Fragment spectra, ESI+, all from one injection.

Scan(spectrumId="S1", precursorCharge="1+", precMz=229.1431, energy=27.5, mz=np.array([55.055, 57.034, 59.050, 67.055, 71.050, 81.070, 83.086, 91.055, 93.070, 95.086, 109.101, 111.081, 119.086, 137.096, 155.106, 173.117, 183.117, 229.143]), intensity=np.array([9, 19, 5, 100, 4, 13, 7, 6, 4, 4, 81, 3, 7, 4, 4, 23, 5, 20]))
Likely formula C12H20O4 ([M+H]+, ion C12H21O4+).

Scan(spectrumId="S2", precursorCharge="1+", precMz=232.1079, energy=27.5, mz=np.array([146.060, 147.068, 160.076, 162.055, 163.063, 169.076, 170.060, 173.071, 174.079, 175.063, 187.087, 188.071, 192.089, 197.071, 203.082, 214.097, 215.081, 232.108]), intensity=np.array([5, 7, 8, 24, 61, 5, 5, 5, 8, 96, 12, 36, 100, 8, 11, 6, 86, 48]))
Likely formula C12H13N3O2 ([M+H]+, ion C12H14N3O2+).

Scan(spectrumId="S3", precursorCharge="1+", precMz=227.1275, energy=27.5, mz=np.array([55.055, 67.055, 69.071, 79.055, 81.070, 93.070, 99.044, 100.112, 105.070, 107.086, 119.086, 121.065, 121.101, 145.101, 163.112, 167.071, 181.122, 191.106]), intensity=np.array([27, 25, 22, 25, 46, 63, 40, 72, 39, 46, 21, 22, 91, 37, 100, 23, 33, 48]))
Likely formula C12H18O4 ([M+H]+, ion C12H19O4+).

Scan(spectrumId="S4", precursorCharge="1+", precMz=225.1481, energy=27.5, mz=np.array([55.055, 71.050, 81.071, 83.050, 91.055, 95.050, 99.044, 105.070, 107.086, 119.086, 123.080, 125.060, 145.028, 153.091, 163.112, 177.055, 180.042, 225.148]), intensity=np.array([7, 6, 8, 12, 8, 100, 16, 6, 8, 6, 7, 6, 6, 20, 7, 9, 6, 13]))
Ion formula C13H21O3+; adduct and structure open.

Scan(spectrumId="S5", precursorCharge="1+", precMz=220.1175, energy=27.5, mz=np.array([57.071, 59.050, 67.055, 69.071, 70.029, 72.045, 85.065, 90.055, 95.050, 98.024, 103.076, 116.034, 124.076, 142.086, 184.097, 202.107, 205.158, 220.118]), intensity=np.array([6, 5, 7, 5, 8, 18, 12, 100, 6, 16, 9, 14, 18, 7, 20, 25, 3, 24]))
pantothenic acid, C9H17NO5, [M+H]+, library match (level 2). SMILES C(CC(=O)O)NC(=O)C(O)C(C)(C)CO.

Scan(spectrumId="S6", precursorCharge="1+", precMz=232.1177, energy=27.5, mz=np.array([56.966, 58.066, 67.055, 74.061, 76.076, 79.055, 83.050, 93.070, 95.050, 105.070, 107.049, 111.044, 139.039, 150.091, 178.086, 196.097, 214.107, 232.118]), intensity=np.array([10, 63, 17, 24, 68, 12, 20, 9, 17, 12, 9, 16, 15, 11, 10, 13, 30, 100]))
Ion formula C10H18NO5+; adduct and structure open.

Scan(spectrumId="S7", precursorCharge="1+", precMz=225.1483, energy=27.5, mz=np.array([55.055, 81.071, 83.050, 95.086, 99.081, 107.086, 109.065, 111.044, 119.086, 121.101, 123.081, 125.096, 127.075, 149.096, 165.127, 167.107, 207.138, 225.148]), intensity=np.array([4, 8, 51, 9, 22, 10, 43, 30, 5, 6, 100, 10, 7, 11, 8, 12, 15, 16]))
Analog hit: Dihydrojasmonic Acid | CCCCCC1C(=O)CCC1CC(=O)O | [M+H-H2O]+ | delta +30.0106 | +CH2O. That gives C13H21O3+. The link is tentative.

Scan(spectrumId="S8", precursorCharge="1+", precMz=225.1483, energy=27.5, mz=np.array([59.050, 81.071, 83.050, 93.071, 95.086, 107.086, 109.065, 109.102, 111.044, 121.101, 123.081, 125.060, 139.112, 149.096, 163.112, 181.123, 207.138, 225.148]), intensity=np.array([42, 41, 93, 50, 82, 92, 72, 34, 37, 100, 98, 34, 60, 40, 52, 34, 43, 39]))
Ion formula C13H21O3+; adduct and structure open.

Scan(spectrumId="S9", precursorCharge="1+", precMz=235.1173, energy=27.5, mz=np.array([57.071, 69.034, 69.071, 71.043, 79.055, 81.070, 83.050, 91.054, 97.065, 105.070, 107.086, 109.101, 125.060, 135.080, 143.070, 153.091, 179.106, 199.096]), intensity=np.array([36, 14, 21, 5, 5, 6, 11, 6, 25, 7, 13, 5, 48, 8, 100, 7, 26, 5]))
Likely formula C10H18O6 ([M+H]+, ion C10H19O6+).

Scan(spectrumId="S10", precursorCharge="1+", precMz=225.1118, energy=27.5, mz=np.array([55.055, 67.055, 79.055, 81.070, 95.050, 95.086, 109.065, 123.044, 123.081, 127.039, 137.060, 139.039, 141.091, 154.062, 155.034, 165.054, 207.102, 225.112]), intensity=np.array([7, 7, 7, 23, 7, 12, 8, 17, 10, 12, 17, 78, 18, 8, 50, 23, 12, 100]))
Ion formula C12H17O4+; adduct and structure open.

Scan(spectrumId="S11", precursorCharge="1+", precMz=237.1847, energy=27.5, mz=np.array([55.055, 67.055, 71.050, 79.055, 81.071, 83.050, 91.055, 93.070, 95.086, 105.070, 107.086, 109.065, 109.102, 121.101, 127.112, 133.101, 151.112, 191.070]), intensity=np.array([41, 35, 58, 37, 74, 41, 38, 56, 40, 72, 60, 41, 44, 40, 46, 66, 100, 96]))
Ion formula C15H25O2+; adduct and structure open.

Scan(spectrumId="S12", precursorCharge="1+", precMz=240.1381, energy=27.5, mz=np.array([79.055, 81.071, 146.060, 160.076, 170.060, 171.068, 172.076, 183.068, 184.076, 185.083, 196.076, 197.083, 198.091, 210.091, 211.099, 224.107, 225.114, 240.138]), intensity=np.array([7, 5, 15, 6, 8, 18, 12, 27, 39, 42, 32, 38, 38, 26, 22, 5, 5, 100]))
Formula only (level 4): C16H17NO, [M+H]+.

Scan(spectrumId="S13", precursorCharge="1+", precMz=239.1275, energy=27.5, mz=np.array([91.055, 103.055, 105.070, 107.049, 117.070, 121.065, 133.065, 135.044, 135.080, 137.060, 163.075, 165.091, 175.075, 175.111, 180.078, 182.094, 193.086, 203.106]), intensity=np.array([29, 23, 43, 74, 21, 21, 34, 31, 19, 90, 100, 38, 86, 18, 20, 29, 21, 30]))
Likely formula C13H18O4 ([M+H]+, ion C13H19O4+).
Structure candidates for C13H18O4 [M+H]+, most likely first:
3-[3-methoxy-4-(oxiran-2-ylmethoxy)phenyl]propan-1-ol, COc1cc(CCCO)ccc1OCC1CO1, p=0.18
not listed, p=0.82

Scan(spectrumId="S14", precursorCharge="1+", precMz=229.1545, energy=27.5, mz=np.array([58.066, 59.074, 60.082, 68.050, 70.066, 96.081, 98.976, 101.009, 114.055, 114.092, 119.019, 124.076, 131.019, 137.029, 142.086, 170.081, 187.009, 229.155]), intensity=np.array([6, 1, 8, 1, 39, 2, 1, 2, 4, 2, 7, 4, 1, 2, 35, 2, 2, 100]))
Ion formula C11H21N2O3+; adduct and structure open. Class: Carboxylic acids and derivatives.
Structure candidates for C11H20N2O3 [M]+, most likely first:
Tmap, CC(C(=O)N1CCCC1C(=O)[O-])[N+](C)(C)C, p=0.30
not listed, p=0.70

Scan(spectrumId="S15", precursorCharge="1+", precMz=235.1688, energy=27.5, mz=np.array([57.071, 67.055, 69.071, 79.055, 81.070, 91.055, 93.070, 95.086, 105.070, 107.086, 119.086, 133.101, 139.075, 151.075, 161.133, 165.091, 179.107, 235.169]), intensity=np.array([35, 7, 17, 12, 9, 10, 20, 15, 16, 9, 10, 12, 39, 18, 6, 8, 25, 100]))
Likely formula C15H22O2 ([M+H]+, ion C15H23O2+).
Structure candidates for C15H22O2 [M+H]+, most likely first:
Cinnamolide, CC1(C)CCCC2(C)C3COC(=O)C3=CCC12, p=0.08
Drimenin, CC1(C)CCCC2(C)C3C(=O)OCC3=CCC12, p=0.05
not listed, p=0.87

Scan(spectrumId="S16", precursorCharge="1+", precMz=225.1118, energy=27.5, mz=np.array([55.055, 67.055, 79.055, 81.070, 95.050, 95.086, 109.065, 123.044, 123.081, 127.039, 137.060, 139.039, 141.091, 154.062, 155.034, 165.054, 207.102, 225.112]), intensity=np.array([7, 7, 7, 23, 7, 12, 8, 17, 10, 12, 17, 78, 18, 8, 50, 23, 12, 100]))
Ion formula C12H17O4+; adduct and structure open.

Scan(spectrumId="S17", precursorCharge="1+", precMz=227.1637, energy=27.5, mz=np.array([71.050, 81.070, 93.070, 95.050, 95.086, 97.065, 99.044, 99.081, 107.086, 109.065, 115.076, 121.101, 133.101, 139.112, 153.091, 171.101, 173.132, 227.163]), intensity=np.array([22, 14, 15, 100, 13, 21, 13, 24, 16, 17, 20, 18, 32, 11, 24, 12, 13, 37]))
Likely formula C13H22O3 ([M+H]+, ion C13H23O3+).

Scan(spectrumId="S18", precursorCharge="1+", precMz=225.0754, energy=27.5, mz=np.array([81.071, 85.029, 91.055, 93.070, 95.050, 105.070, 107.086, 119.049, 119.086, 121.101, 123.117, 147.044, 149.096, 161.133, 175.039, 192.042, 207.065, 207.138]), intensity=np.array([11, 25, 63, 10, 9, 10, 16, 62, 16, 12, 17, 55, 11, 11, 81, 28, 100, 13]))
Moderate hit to Sinapic acid, COc1cc(C=CC(=O)O)cc(OC)c1O; C11H12O5 as [M+H]+. The formula is firmer than the structure.

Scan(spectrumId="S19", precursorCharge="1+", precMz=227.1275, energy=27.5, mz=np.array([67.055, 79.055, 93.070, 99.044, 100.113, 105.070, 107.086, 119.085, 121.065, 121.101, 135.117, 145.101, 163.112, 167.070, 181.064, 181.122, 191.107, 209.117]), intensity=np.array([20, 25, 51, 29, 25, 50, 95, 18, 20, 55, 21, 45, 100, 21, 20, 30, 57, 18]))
Likely formula C12H18O4 ([M+H]+, ion C12H19O4+).

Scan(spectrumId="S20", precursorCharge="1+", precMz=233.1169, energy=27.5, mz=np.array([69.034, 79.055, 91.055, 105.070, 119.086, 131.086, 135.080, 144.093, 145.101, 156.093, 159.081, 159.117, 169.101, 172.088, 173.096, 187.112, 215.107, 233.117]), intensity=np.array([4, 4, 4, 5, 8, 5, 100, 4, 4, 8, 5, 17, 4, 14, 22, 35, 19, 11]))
Ion formula C14H17O3+; adduct and structure open.

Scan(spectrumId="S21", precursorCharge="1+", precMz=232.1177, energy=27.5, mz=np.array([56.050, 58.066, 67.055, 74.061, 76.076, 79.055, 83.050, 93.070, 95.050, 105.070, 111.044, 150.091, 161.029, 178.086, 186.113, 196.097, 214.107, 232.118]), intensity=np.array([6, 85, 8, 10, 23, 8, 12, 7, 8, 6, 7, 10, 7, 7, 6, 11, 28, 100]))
Ion formula C10H18NO5+; adduct and structure open.

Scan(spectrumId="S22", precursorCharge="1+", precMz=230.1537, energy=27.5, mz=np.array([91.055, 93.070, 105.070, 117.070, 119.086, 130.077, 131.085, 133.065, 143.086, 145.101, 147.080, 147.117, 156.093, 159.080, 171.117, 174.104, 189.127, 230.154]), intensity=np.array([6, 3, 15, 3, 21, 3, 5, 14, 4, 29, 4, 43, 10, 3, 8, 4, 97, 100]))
Ion formula C15H20NO+; adduct and structure open.

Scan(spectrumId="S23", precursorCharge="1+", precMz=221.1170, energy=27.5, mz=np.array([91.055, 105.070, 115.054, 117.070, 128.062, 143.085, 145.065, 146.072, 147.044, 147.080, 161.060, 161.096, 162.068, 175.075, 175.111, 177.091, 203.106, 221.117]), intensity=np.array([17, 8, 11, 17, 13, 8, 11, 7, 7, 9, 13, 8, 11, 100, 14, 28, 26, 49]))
Ion formula C13H17O3+; adduct and structure open.

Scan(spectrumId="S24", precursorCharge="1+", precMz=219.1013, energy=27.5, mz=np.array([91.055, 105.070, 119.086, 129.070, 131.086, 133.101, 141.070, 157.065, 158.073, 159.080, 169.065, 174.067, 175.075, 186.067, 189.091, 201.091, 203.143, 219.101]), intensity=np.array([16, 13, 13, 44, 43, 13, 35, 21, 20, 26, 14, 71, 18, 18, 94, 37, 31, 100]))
Ion formula C13H15O3+; adduct and structure open.

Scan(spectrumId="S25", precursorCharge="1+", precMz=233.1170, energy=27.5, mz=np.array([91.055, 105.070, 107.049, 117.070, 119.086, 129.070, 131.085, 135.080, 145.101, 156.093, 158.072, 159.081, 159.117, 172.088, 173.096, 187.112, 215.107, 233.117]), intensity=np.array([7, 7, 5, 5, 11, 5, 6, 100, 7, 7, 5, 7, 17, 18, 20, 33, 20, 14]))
Ion formula C14H17O3+; adduct and structure open.

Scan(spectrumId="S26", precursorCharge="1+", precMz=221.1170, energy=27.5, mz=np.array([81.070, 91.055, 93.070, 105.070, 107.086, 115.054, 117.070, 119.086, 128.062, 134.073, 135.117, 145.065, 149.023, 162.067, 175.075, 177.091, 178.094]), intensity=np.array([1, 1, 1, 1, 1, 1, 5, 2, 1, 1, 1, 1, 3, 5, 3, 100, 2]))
Ion formula C13H17O3+; adduct and structure open.

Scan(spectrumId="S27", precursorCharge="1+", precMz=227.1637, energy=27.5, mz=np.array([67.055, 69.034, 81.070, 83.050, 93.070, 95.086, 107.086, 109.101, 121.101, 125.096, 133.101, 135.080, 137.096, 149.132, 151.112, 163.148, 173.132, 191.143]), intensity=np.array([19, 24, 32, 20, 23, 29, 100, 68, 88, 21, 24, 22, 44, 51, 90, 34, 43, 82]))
Likely formula C13H22O3 ([M+H]+, ion C13H23O3+).

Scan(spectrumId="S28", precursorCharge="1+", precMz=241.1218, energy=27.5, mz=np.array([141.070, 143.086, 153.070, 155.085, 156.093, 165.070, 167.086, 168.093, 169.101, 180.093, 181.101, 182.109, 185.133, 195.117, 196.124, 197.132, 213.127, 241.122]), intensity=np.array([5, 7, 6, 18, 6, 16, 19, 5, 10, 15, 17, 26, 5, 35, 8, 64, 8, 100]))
Ion formula C16H17O2+; adduct and structure open.

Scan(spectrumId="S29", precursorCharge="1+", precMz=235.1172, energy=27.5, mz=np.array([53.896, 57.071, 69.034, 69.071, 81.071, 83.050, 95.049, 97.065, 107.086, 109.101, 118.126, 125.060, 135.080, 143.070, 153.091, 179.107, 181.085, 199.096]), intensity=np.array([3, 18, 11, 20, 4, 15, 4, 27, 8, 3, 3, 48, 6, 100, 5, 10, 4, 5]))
Likely formula C10H18O6 ([M+H]+, ion C10H19O6+).

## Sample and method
Species named by the depositors: Kadsura longipedunculata
MS platform: Q Exactive
Project: Reference metabolome of Kadsura longipedunculata, several tissues, redundant spectra removed
